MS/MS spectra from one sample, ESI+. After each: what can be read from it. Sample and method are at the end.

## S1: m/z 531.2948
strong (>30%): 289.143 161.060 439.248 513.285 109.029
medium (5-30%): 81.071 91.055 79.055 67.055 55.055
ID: Ion formula C30H43O8+; adduct and structure open. CE 27.5.
Annotated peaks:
- m/z 55.055 C4H7+
- m/z 67.055 C5H7+
- m/z 79.055 C6H7+
- m/z 81.071 C6H9+
- m/z 91.055 C7H7+
- m/z 109.029 C6H5O2+
- m/z 161.060 C10H9O2+
- m/z 289.143 C17H21O4+
- m/z 439.248 C27H35O5+
- m/z 513.285 C30H41O7+

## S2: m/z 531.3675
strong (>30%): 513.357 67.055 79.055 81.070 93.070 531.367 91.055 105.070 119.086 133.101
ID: Ion formula C32H51O6+; adduct and structure open. CE 27.5.
Annotated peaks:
- m/z 67.055 C5H7+
- m/z 79.055 C6H7+
- m/z 81.070 C6H9+
- m/z 91.055 C7H7+
- m/z 93.070 C7H9+
- m/z 105.070 C8H9+
- m/z 119.086 C9H11+
- m/z 133.101 C10H13+
- m/z 513.357 C32H49O5+
- m/z 531.367 C32H51O6+ precursor

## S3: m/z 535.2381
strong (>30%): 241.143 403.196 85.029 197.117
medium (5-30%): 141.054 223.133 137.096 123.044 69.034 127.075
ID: Ion C24H39O13+, likely [M+H]+ of C24H38O13; structure open. CE 27.5.
Annotated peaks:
- m/z 69.034 C4H5O+
- m/z 85.029 C4H5O2+
- m/z 123.044 C7H7O2+
- m/z 127.075 C7H11O2+
- m/z 137.096 C9H13O+
- m/z 141.054 C7H9O3+
- m/z 197.117 C11H17O3+
- m/z 223.133 C13H19O3+
- m/z 241.143 C13H21O4+
- m/z 403.196 C19H31O9+

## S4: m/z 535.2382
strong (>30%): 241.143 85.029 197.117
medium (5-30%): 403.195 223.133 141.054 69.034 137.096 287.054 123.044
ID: Ion C24H39O13+, likely [M+H]+ of C24H38O13; structure open. CE 27.5.
Annotated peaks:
- m/z 69.034 C4H5O+
- m/z 85.029 C4H5O2+
- m/z 123.044 C7H7O2+
- m/z 137.096 C9H13O+
- m/z 141.054 C7H9O3+
- m/z 197.117 C11H17O3+
- m/z 223.133 C13H19O3+
- m/z 241.143 C13H21O4+
- m/z 287.054 C15H11O6+
- m/z 403.195 C19H31O9+

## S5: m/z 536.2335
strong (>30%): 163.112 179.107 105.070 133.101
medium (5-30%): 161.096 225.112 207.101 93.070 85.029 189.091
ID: Ion C23H38NO13+, likely [M+NH4]+ of C23H34O13; structure open. CE 27.5.
Annotated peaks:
- m/z 85.029 C4H5O2+
- m/z 93.070 C7H9+
- m/z 105.070 C8H9+
- m/z 133.101 C10H13+
- m/z 161.096 C11H13O+
- m/z 163.112 C11H15O+
- m/z 179.107 C11H15O2+
- m/z 189.091 C12H13O2+
- m/z 207.101 C12H15O3+
- m/z 225.112 C12H17O4+

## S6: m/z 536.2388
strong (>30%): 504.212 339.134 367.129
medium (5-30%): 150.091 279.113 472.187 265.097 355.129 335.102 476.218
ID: Ion C29H34N3O7+, likely [M+H]+ of C29H33N3O7; structure open. Class: Tetrapyrroles and derivatives. CE 27.5.
Annotated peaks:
- m/z 150.091 C9H12NO+
- m/z 265.097 C16H13N2O2+
- m/z 279.113 C17H15N2O2+
- m/z 335.102 C19H15N2O4+
- m/z 339.134 C19H19N2O4+
- m/z 355.129 C19H19N2O5+
- m/z 367.129 C20H19N2O5+
- m/z 472.187 C27H26N3O5+
- m/z 476.218 C27H30N3O5+
- m/z 504.212 C28H30N3O6+

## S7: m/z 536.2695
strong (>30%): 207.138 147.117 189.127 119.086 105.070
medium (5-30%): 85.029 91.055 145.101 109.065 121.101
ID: Level 3: related to the [M+NH4]+ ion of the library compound, CC(C=CC1(O)C(C)CC(=O)CC1(C)C)OC1OC(COC2OCC(O)C(O)C2O)C(O)C(O)C1O, with -H2 (-2.0157 Da). Formula C24H38O12, [M+NH4]+. The scaffold is a hypothesis. CE 27.5.
Annotated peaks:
- m/z 85.029 C4H5O2+
- m/z 91.055 C7H7+
- m/z 105.070 C8H9+
- m/z 109.065 C7H9O+
- m/z 119.086 C9H11+
- m/z 121.101 C9H13+
- m/z 147.117 C11H15+
- m/z 189.127 C13H17O+
- m/z 207.138 C13H19O2+

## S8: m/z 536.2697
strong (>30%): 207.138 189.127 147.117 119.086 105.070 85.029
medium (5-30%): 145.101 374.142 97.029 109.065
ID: Ion C24H42NO12+, likely [M+NH4]+ of C24H38O12; structure open. CE 27.5.
Annotated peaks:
- m/z 85.029 C4H5O2+
- m/z 97.029 C5H5O2+
- m/z 105.070 C8H9+
- m/z 109.065 C7H9O+
- m/z 119.086 C9H11+
- m/z 145.101 C11H13+
- m/z 147.117 C11H15+
- m/z 189.127 C13H17O+
- m/z 207.138 C13H19O2+

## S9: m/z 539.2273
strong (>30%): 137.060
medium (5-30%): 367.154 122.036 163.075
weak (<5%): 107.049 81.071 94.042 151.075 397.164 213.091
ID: Ion formula C30H35O9+; adduct and structure open. CE 27.5.
Annotated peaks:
- m/z 137.060 C8H9O2+
- m/z 163.075 C10H11O2+
- m/z 367.154 C22H23O5+

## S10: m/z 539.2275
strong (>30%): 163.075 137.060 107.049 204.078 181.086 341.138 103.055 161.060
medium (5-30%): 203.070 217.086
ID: Ion formula C30H35O9+; adduct and structure open. CE 27.5.
Annotated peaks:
- m/z 103.055 C8H7+
- m/z 107.049 C7H7O+
- m/z 137.060 C8H9O2+
- m/z 161.060 C10H9O2+
- m/z 163.075 C10H11O2+
- m/z 181.086 C10H13O3+
- m/z 203.070 C12H11O3+
- m/z 204.078 C12H12O3+•
- m/z 217.086 C13H13O3+
- m/z 341.138 C20H21O5+

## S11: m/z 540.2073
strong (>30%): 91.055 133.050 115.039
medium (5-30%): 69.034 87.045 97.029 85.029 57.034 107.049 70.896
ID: Ion C25H34NO12+, likely [M+NH4]+ of C25H30O12; structure open. Class: Benzene and substituted derivatives. CE 27.5.
Annotated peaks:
- m/z 57.034 C3H5O+
- m/z 69.034 C4H5O+
- m/z 85.029 C4H5O2+
- m/z 87.045 C4H7O2+
- m/z 91.055 C7H7+
- m/z 97.029 C5H5O2+
- m/z 107.049 C7H7O+
- m/z 115.039 C5H7O3+
- m/z 133.050 C5H9O4+

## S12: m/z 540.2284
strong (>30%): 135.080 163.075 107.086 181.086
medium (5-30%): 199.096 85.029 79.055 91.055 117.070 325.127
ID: Ion C22H38NO14+, likely [M+NH4]+ of C22H34O14; structure open. Class: Prenol lipids. CE 27.5.
Annotated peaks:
- m/z 79.055 C6H7+
- m/z 85.029 C4H5O2+
- m/z 91.055 C7H7+
- m/z 107.086 C8H11+
- m/z 117.070 C9H9+
- m/z 135.080 C9H11O+
- m/z 163.075 C10H11O2+
- m/z 181.086 C10H13O3+
- m/z 199.096 C10H15O4+

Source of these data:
Source given for the study: Kadsura longipedunculata
Acquired on: Q Exactive
Project: Reference metabolome of Kadsura longipedunculata, several tissues, redundant spectra removed
